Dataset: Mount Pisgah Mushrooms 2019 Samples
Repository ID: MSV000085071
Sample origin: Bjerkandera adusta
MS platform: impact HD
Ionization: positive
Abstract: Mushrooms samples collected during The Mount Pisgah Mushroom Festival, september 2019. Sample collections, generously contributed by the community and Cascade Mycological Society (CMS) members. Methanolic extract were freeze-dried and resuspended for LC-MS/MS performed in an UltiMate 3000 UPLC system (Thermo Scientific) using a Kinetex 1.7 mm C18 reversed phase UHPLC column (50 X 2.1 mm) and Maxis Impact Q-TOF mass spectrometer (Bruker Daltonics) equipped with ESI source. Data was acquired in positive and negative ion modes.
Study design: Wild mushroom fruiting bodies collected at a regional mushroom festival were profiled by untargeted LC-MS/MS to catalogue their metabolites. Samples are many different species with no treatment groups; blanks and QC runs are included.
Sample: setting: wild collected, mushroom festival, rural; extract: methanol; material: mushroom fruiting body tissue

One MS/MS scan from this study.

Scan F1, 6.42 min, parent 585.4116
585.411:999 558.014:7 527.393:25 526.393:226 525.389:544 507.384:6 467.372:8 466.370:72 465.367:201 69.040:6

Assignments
F1 (585.4116): Likely formula C34H58O6 ([M+Na]+, ion C34H58NaO6+).
Candidates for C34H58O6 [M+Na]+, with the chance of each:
- 0.18 CC(=O)OC(CCC(C)=CCCC=C(C)CCC(OC(C)=O)C(C)(O)CCC=C(C)C)C(C)(O)CCC=C(C)C
- 0.08 CC(=O)OC1CC2C3(C)CCC(OC(C)=O)C(C)(C)C3CCC2(C)C2(C)CCC(C(C)(O)CCCC(C)(C)O)C12
- 0.74 other
Annotated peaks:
- 585.411: precursor
- 525.389: C32H54NaO4+ (loss of C2H4O2)
